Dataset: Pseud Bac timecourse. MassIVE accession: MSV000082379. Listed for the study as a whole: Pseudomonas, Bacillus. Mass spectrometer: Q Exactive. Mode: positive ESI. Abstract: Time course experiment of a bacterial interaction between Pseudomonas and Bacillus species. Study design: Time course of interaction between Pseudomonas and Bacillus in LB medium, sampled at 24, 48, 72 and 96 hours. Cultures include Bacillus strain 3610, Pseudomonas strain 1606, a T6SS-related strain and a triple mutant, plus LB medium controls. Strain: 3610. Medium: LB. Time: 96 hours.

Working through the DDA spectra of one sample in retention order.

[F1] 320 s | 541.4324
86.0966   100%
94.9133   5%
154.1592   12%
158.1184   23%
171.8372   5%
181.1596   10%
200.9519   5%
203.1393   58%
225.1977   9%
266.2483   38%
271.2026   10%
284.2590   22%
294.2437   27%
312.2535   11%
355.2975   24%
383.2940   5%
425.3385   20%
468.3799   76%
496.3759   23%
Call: Ion C29H57N4O5+, likely [M+NH4]+ of C29H53N3O5; structure open.
Assigned peaks: 496.3759 C27H50N3O5+ (C2H7N lost); 468.3799 C26H50N3O4+ (C3H7NO lost); 425.3385 C24H45N2O4+; 383.2940 C26H39O2+; 312.2535 C18H34NO3+; 294.2437 C18H32NO2+; 284.2590 C17H34NO2+; 271.2026 C14H27N2O3+; 266.2483 C17H32NO+; 203.1393 C9H19N2O3+; 181.1596 C12H21O+; 158.1184 C8H16NO2+; 154.1592 C10H20N+; 86.0966 C5H12N+

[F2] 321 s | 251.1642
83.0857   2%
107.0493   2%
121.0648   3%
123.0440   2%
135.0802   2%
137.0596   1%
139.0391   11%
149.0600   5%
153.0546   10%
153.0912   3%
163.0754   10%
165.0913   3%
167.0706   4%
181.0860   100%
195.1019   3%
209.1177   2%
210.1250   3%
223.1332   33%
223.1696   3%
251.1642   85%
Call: Ion formula C15H23O3+; adduct and structure open.
Assigned peaks: 251.1642 C15H23O3+ (precursor); 223.1332 C13H19O3+ (C2H4 lost); 181.0860 C10H13O3+ (C5H10 lost); 163.0754 C10H11O2+ (C5H12O lost); 153.0546 C8H9O3+ (C7H14 lost); 149.0600 C9H9O2+; 139.0391 C7H7O3+

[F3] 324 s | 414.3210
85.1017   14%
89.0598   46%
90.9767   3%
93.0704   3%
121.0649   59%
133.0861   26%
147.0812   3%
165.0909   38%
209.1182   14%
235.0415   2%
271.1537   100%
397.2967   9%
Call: Ion formula C23H44NO5+; adduct and structure open.
Assigned peaks: 397.2967 C23H41O5+ (NH3 lost); 271.1537 C14H23O5+; 209.1182 C12H17O3+; 165.0909 C10H13O2+; 121.0649 C8H9O+; 85.1017 C6H13+

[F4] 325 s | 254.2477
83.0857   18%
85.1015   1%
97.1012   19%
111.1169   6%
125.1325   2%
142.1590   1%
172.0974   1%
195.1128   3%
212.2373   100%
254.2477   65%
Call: Ion formula C16H32NO+; adduct and structure open.
Assigned peaks: 254.2477 C16H32NO+ (precursor); 212.2373 C14H30N+ (C2H2O lost); 111.1169 C8H15+; 97.1012 C7H13+; 83.0857 C6H11+

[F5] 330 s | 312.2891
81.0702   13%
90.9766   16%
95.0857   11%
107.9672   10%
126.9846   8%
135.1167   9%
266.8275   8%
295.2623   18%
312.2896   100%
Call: Ion formula C19H38NO2+; adduct and structure open.
Assigned peaks: 312.2896 C19H38NO2+ (precursor); 295.2623 C19H35O2+ (NH3 lost); 135.1167 C10H15+; 95.0857 C7H11+; 81.0702 C6H9+

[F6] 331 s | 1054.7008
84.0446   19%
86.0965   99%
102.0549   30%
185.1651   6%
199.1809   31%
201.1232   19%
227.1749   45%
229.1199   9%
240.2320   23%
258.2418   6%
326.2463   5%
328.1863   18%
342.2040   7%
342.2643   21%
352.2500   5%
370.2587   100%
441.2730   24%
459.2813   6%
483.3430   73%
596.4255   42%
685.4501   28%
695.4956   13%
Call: Ion formula C53H96N7O14+; adduct and structure open.
Assigned peaks: 370.2587 C20H36NO5+; 352.2500 C21H30N5+; 342.2040 C17H24N7O+; 328.1863 C15H26N3O5+; 240.2320 C15H30NO+; 229.1199 C11H13N6+; 227.1749 C12H23N2O2+; 201.1232 C9H17N2O3+; 199.1809 C11H23N2O+; 185.1651 C10H21N2O+; 102.0549 C4H8NO2+; 86.0965 C5H12N+; 84.0446 C4H6NO+

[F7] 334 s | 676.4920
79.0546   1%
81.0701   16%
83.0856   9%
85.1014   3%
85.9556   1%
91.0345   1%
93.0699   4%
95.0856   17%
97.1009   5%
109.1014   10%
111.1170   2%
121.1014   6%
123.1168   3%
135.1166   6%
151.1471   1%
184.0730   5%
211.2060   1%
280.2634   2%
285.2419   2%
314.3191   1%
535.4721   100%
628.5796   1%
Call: Level 3: PE 31:1 | C36H70NO8P | [M+H]+.
Assigned peaks: 535.4721 C34H63O4+; 135.1166 C10H15+; 121.1014 C9H13+; 109.1014 C8H13+; 97.1009 C7H13+; 95.0856 C7H11+; 93.0699 C7H9+; 83.0856 C6H11+; 81.0701 C6H9+

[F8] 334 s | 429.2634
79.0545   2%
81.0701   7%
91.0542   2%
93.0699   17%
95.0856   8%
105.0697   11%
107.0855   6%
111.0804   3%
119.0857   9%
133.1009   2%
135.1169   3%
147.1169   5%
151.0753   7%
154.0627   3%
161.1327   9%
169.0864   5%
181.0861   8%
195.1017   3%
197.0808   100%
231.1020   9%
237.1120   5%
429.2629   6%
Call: Ion formula C26H37O5+; adduct and structure open.
Assigned peaks: 429.2629 C26H37O5+ (precursor); 237.1120 C13H17O4+; 231.1020 C14H15O3+; 197.0808 C10H13O4+; 181.0861 C10H13O3+; 169.0864 C9H13O3+; 161.1327 C12H17+; 151.0753 C9H11O2+; 147.1169 C11H15+; 119.0857 C9H11+; 107.0855 C8H11+; 105.0697 C8H9+; 95.0856 C7H11+; 93.0699 C7H9+; 81.0701 C6H9+

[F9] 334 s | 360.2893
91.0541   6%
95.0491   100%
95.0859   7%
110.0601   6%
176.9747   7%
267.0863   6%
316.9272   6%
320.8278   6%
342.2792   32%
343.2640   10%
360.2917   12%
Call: Ion formula C23H38NO2+; adduct and structure open.
Assigned peaks: 360.2917 C23H38NO2+ (precursor); 343.2640 C23H35O2+ (NH3 lost); 342.2792 C23H36NO+ (H2O lost); 110.0601 C6H8NO+; 95.0859 C7H11+; 95.0491 C6H7O+; 91.0541 C7H7+

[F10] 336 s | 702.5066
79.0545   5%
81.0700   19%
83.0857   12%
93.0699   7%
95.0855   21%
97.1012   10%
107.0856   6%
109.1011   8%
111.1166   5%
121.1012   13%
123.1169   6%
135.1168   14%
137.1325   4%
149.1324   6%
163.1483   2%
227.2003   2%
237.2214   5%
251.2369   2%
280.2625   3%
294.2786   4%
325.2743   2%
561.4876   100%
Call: phosphatidylethanolamine; PE 33:2; C38H72NO8P; [M+H]+. Sum composition; the individual chains are not resolved.
Assigned peaks: 561.4876 C36H65O4+; 294.2786 C19H36NO+; 237.2214 C16H29O+; 149.1324 C11H17+; 135.1168 C10H15+; 123.1169 C9H15+; 121.1012 C9H13+; 111.1166 C8H15+; 109.1011 C8H13+; 107.0856 C8H11+; 97.1012 C7H13+; 95.0855 C7H11+; 93.0699 C7H9+; 83.0857 C6H11+; 81.0700 C6H9+; 79.0545 C6H7+

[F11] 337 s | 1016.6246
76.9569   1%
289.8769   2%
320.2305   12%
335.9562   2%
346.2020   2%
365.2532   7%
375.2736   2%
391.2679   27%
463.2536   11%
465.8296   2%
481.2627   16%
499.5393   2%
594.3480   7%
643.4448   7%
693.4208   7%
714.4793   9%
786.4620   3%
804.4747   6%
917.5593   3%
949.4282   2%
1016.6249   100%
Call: Ion C50H87N7NaO13+, likely [M+Na]+ of C50H87N7O13; structure open.
Assigned peaks: 1016.6249 C50H87N7NaO13+ (precursor); 335.9562 C5H3N3NaO13+
Structure candidates for C50H87N7O13 [M+Na]+, most likely first: CC(C)CCCCCCCC1CC(=O)NC(CCC(=O)O)C(=O)NC(CC(C)C)C(=O)NC(CC(C)C)C(=O)NC(C(C)C)C(=O)NC(CC(=O)O)C(=O)NC(CC(C)C)C(=O)NC(C(C)C)C(=O)O1, p=0.43; CCC(C)CCCCCCC1CC(=O)NC(CCC(=O)O)C(=O)NC(CC(C)C)C(=O)NC(CC(C)C)C(=O)NC(C(C)C)C(=O)NC(CC(=O)O)C(=O)NC(CC(C)C)C(=O)NC(C(C)C)C(=O)O1, p=0.06; something else, p=0.51

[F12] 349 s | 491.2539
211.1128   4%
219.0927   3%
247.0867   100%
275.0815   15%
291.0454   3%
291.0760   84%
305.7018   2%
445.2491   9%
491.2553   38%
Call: Best ion formula, uncertain: C29H35N2O5+.
Assigned peaks: 491.2553 C29H35N2O5+ (precursor); 445.2491 C28H33N2O3+ (CH2O2 lost); 291.0760 C17H11N2O3+; 275.0815 C17H11N2O2+; 247.0867 C16H11N2O+

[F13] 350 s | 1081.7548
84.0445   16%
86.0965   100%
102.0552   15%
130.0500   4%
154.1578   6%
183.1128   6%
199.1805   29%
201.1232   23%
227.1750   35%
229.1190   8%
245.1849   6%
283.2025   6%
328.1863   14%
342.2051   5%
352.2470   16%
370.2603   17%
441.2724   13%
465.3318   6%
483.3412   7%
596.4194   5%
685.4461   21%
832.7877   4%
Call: Ion C55H101N8O13+, likely [M+NH4]+ of C55H97N7O13; structure open. Class: Peptidomimetics.
Assigned peaks: 328.1863 C15H26N3O5+; 283.2025 C15H27N2O3+; 227.1750 C12H23N2O2+; 201.1232 C9H17N2O3+; 199.1805 C11H23N2O+; 183.1128 C9H15N2O2+; 130.0500 C5H8NO3+; 102.0552 C4H8NO2+; 86.0965 C5H12N+; 84.0445 C4H6NO+

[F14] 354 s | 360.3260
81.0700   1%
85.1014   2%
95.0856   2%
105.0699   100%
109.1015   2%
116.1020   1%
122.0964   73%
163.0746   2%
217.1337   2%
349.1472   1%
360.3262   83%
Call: Ion C24H42NO+, likely [M+H]+ of C24H41NO; structure open. Class: Fatty Acyls.
Assigned peaks: 360.3262 C24H42NO+ (precursor); 122.0964 C8H12N+; 105.0699 C8H9+
Structure candidates for C24H41NO [M+H]+, most likely first: C16 0 N-Acyl 2-phenylethylamine, CCCCCCCCCCCCCCCC(=O)NCCc1ccccc1, p=0.30; something else, p=0.70

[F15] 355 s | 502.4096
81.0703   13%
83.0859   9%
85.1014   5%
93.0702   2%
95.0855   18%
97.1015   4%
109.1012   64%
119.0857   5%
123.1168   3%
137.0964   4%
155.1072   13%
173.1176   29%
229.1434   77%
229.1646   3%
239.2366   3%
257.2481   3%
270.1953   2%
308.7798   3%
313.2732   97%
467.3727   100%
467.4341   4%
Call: Best ion formula, uncertain: C28H56NO6+.
Assigned peaks: 467.3727 C28H51O5+ (H2O + NH3 lost); 313.2732 C19H37O3+; 229.1434 C12H21O4+; 173.1176 C9H17O3+; 155.1072 C9H15O2+; 137.0964 C9H13O+; 119.0857 C9H11+; 109.1012 C8H13+; 95.0855 C7H11+; 85.1014 C6H13+; 83.0859 C6H11+; 81.0703 C6H9+
